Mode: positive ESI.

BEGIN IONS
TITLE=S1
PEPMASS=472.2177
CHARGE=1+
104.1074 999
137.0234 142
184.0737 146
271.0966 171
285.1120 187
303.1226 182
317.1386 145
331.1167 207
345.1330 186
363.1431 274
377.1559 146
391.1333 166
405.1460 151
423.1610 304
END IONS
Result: Composition C22H34NO10+; not identified further. Another ion of the same compound would help confirm this. Estimated probability 0.95. Retention time: 8.6 min.
Fragment ions: 104.1074 C5H14NO+; 137.0234 C7H5O3+; 184.0737 C9H12O4+•

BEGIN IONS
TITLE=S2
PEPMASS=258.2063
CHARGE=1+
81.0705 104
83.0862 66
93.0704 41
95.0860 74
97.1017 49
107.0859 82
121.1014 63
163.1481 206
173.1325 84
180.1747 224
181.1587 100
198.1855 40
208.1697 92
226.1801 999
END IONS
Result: Composition C14H28NO3+; not identified further. Estimated probability 1.00. Retention time: 9.1 min.
Fragment ions: 81.0705 C6H9+; 83.0862 C6H11+; 93.0704 C7H9+; 95.0860 C7H11+; 97.1017 C7H13+; 107.0859 C8H11+; 121.1014 C9H13+; 163.1481 C12H19+ (C2H9NO3 lost); 173.1325 C13H17+ (CH11NO3 lost); 180.1747 C12H22N+ (C2H6O3 lost); 181.1587 C12H21O+ (C2H7NO2 lost); 198.1855 C12H24NO+ (C2H4O2 lost); 208.1697 C13H22NO+ (CH6O2 lost); 226.1801 C13H24NO2+ (CH4O lost)

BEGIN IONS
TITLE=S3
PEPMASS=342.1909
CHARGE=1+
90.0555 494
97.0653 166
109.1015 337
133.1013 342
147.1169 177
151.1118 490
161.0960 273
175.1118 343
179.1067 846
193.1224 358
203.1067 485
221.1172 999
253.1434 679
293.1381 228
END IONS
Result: Composition C17H28NO6+; not identified further. Estimated probability 0.97. Retention time: 8.8 min.
Fragment ions: 90.0555 C3H8NO2+; 97.0653 C6H9O+; 109.1015 C8H13+; 133.1013 C10H13+; 147.1169 C11H15+; 151.1118 C10H15O+; 161.0960 C11H13O+; 175.1118 C12H15O+; 179.1067 C11H15O2+; 193.1224 C12H17O2+; 221.1172 C13H17O3+; 253.1434 C14H21O4+ (C3H7NO2 lost)

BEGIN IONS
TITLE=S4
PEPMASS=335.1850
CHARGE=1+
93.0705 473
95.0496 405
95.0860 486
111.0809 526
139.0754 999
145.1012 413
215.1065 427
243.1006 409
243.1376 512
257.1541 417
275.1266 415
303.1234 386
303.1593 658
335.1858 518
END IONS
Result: Composition C19H27O5+; not identified further. Estimated probability 1.00. Retention time: 9.2 min.
Fragment ions: 93.0705 C7H9+; 95.0496 C6H7O+; 95.0860 C7H11+; 111.0809 C7H11O+; 139.0754 C8H11O2+; 145.1012 C11H13+; 215.1065 C14H15O2+; 257.1541 C17H21O2+ (C2H6O3 lost); 303.1593 C18H23O4+ (CH4O lost); 335.1858 precursor

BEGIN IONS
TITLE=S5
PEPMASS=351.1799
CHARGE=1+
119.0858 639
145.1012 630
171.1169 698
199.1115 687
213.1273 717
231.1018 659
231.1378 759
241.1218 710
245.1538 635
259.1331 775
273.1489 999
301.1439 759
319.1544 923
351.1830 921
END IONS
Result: Composition C19H27O6+; not identified further. Estimated probability 1.00. Retention time: 8.6 min.
Fragment ions: 119.0858 C9H11+; 145.1012 C11H13+; 171.1169 C13H15+; 199.1115 C14H15O+; 213.1273 C15H17O+; 231.1018 C14H15O3+; 231.1378 C15H19O2+; 245.1538 C16H21O2+; 259.1331 C16H19O3+ (C3H8O3 lost); 273.1489 C17H21O3+ (C2H6O3 lost); 301.1439 C18H21O4+ (CH6O2 lost); 319.1544 C18H23O5+ (CH4O lost); 351.1830 precursor

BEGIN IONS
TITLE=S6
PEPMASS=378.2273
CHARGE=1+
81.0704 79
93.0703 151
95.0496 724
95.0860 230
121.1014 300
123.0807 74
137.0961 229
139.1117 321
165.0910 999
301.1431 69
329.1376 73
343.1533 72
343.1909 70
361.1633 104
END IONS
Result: Likely formula C21H28O5 ([M+NH4]+, ion C21H32NO5+). Estimated probability 0.95. Retention time: 8.8 min.
Fragment ions: 81.0704 C6H9+; 93.0703 C7H9+; 95.0496 C6H7O+; 95.0860 C7H11+; 121.1014 C9H13+; 123.0807 C8H11O+; 137.0961 C9H13O+; 139.1117 C9H15O+; 165.0910 C10H13O2+; 343.1909 C21H27O4+ (H2O + NH3 lost)

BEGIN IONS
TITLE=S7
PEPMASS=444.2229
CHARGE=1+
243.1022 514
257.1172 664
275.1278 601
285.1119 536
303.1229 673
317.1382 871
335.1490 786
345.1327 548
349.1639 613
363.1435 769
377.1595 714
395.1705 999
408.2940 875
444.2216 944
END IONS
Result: Likely formula C21H30O9 ([M+NH4]+, ion C21H34NO9+). Estimated probability 0.95. Retention time: 8.8 min.
Fragment ions: 243.1022 C15H15O3+; 335.1490 C18H23O6+; 377.1595 C20H25O7+ (CH9NO2 lost); 395.1705 C20H27O8+ (CH7NO lost); 444.2216 precursor

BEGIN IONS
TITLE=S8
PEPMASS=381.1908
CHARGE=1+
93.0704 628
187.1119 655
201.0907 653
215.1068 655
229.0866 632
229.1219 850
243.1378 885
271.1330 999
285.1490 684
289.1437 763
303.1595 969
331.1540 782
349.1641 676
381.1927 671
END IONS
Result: Likely formula C20H28O7 ([M+H]+, ion C20H29O7+). Estimated probability 0.94. Retention time: 8.5 min.
Fragment ions: 93.0704 C7H9+; 187.1119 C13H15O+; 201.0907 C13H13O2+; 215.1068 C14H15O2+; 243.1378 C16H19O2+; 271.1330 C17H19O3+; 285.1490 C18H21O3+ (C2H8O4 lost); 289.1437 C17H21O4+ (C3H8O3 lost); 303.1595 C18H23O4+ (C2H6O3 lost); 331.1540 C19H23O5+ (CH6O2 lost); 381.1927 precursor

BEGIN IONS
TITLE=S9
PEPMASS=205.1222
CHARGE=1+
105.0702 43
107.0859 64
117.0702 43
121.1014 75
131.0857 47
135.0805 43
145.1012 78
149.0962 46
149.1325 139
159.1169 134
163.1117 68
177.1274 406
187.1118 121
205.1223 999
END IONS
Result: Composition C13H17O2+; not identified further. Estimated probability 1.00. Retention time: 9.2 min.
Fragment ions: 105.0702 C8H9+; 107.0859 C8H11+ (C5H6O2 lost); 117.0702 C9H9+ (C4H8O2 lost); 121.1014 C9H13+ (C4H4O2 lost); 131.0857 C10H11+ (C3H6O2 lost); 135.0805 C9H11O+ (C4H6O lost); 145.1012 C11H13+ (C2H4O2 lost); 149.0962 C10H13O+ (C3H4O lost); 149.1325 C11H17+ (C2O2 lost); 159.1169 C12H15+ (CH2O2 lost); 163.1117 C11H15O+ (C2H2O lost); 177.1274 C12H17O+ (CO lost); 187.1118 C13H15O+ (H2O lost); 205.1223 precursor

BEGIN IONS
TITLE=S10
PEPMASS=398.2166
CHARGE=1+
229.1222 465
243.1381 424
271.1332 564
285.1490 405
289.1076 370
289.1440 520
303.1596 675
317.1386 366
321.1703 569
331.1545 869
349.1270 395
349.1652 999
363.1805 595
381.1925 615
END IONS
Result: Likely formula C20H28O7 ([M+NH4]+, ion C20H32NO7+). Estimated probability 0.97. Retention time: 8.7 min.
Fragment ions: 271.1332 C17H19O3+; 285.1490 C18H21O3+; 289.1440 C17H21O4+; 303.1596 C18H23O4+ (C2H9NO3 lost); 317.1386 C18H21O5+ (C2H11NO2 lost); 321.1703 C18H25O5+ (C2H7NO2 lost); 331.1545 C19H23O5+ (CH9NO2 lost); 349.1652 C19H25O6+ (CH7NO lost); 363.1805 C20H27O6+ (H2O + NH3 lost); 381.1925 C20H29O7+ (NH3 lost)

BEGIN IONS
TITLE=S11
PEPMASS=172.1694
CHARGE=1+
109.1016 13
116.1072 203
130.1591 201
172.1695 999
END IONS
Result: Likely formula C10H21NO ([M+H]+, ion C10H22NO+). Estimated probability 0.98. Retention time: 8.4 min.
Fragment ions: 109.1016 C8H13+ (C2H9NO lost); 116.1072 C6H14NO+ (C4H8 lost); 130.1591 C8H20N+ (C2H2O lost); 172.1695 precursor
Structure candidates for C10H21NO [M+H]+, most likely first: N,N-Dibutylacetamide, CCCCN(CCCC)C(C)=O 17%; not listed 83%

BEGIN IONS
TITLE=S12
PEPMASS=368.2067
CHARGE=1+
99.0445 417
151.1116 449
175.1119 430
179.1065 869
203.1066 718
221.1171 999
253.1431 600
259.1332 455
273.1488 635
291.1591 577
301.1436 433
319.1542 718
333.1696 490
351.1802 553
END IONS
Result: Composition C19H30NO6+; not identified further. Estimated probability 0.99. Retention time: 9.1 min.
Fragment ions: 99.0445 C5H7O2+; 151.1116 C10H15O+; 175.1119 C12H15O+; 179.1065 C11H15O2+; 203.1066 C13H15O2+; 221.1171 C13H17O3+; 259.1332 C16H19O3+; 273.1488 C17H21O3+ (C2H9NO3 lost); 291.1591 C17H23O4+ (C2H7NO2 lost); 301.1436 C18H21O4+ (CH9NO2 lost); 319.1542 C18H23O5+ (CH7NO lost); 333.1696 C19H25O5+ (H2O + NH3 lost); 351.1802 C19H27O6+ (NH3 lost)

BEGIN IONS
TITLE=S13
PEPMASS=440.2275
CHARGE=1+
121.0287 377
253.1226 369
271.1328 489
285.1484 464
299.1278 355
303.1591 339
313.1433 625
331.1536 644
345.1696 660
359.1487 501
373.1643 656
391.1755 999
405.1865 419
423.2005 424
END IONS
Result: Likely formula C22H30O8 ([M+NH4]+, ion C22H34NO8+). Estimated probability 0.96. Retention time: 9.2 min.
Fragment ions: 121.0287 C7H5O2+; 303.1591 C18H23O4+; 313.1433 C19H21O4+; 345.1696 C20H25O5+ (C2H9NO3 lost); 391.1755 C21H27O7+ (CH7NO lost)

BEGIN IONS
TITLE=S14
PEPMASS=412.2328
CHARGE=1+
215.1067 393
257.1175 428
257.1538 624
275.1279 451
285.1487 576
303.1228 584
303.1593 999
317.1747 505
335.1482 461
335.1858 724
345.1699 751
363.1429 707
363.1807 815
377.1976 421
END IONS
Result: Likely formula C21H30O7 ([M+NH4]+, ion C21H34NO7+). Estimated probability 0.98. Retention time: 8.8 min.
Fragment ions: 215.1067 C14H15O2+; 285.1487 C18H21O3+; 303.1593 C18H23O4+; 317.1747 C19H25O4+ (C2H9NO3 lost); 335.1858 C19H27O5+ (C2H7NO2 lost); 345.1699 C20H25O5+ (CH9NO2 lost); 363.1807 C20H27O6+ (CH7NO lost); 377.1976 C21H29O6+ (H2O + NH3 lost)

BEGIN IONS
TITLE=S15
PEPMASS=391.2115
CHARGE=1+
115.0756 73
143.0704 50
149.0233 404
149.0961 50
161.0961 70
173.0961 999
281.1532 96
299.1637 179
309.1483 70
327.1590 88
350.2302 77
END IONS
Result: Likely formula C22H30O6 ([M+H]+, ion C22H31O6+). Estimated probability 0.97. Retention time: 8.9 min.
Fragment ions: 115.0756 C6H11O2+; 143.0704 C7H11O3+; 149.0233 C8H5O3+; 149.0961 C10H13O+; 161.0961 C11H13O+; 173.0961 C12H13O+; 327.1590 C20H23O4+ (C2H8O2 lost)

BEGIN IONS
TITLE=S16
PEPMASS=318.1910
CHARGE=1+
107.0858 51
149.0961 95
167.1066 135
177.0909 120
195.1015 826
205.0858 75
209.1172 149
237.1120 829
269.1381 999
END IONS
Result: Likely formula C15H24O6 ([M+NH4]+, ion C15H28NO6+). Estimated probability 0.99. Retention time: 9.0 min.
Fragment ions: 107.0858 C8H11+; 149.0961 C10H13O+; 167.1066 C10H15O2+; 205.0858 C12H13O3+; 209.1172 C12H17O3+; 237.1120 C13H17O4+ (C2H11NO2 lost); 269.1381 C14H21O5+ (CH7NO lost)

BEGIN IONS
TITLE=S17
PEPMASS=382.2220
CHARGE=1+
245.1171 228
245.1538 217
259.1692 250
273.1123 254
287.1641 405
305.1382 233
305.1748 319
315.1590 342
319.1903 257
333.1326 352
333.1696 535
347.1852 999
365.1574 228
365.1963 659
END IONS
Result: Likely formula C20H28O6 ([M+NH4]+, ion C20H32NO6+). Estimated probability 0.96. Retention time: 8.9 min.
Fragment ions: 245.1538 C16H21O2+; 259.1692 C17H23O2+; 287.1641 C18H23O3+ (C2H9NO3 lost); 305.1748 C18H25O4+ (C2H7NO2 lost); 315.1590 C19H23O4+ (CH9NO2 lost); 319.1903 C19H27O4+ (CH5NO2 lost); 333.1696 C19H25O5+ (CH7NO lost); 347.1852 C20H27O5+ (H2O + NH3 lost); 365.1963 C20H29O6+ (NH3 lost)

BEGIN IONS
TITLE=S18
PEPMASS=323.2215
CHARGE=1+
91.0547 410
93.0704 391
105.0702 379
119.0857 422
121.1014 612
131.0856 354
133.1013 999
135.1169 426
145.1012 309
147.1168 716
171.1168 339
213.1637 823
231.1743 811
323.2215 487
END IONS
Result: Composition C19H31O4+; not identified further. Estimated probability 1.00. Retention time: 9.2 min.
Fragment ions: 91.0547 C7H7+; 93.0704 C7H9+; 105.0702 C8H9+; 119.0857 C9H11+; 121.1014 C9H13+; 131.0856 C10H11+; 133.1013 C10H13+; 135.1169 C10H15+; 145.1012 C11H13+; 147.1168 C11H15+; 171.1168 C13H15+; 213.1637 C16H21+; 231.1743 C16H23O+ (C3H8O3 lost); 323.2215 precursor

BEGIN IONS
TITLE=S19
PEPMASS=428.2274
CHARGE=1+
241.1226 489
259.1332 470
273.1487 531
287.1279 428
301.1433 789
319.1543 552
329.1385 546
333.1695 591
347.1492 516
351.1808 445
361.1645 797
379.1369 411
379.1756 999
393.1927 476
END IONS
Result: Likely formula C21H30O8 ([M+NH4]+, ion C21H34NO8+). Estimated probability 0.98. Retention time: 8.6 min.
Fragment ions: 319.1543 C18H23O5+; 329.1385 C19H21O5+ (C2H13NO3 lost); 347.1492 C19H23O6+ (C2H11NO2 lost); 351.1808 C19H27O6+ (C2H7NO2 lost); 361.1645 C20H25O6+ (CH9NO2 lost); 379.1756 C20H27O7+ (CH7NO lost); 393.1927 C21H29O7+ (H2O + NH3 lost)

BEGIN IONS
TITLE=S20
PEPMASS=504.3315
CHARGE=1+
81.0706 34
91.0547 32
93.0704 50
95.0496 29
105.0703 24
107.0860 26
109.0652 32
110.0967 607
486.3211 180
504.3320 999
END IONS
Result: Composition C29H46NO6+; not identified further. Estimated probability 1.00. Retention time: 8.4 min.
Fragment ions: 81.0706 C6H9+; 91.0547 C7H7+; 93.0704 C7H9+; 95.0496 C6H7O+; 105.0703 C8H9+; 107.0860 C8H11+; 109.0652 C7H9O+; 110.0967 C7H12N+; 504.3320 precursor

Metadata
Source given for the study: environmental samples
Acquired on: Q Exactive
Preparation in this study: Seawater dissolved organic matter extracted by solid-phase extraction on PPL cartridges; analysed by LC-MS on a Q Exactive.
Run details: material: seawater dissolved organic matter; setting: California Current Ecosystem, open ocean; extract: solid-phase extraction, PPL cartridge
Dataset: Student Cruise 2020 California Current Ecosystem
Keywords: DOM, Ocean, CCE
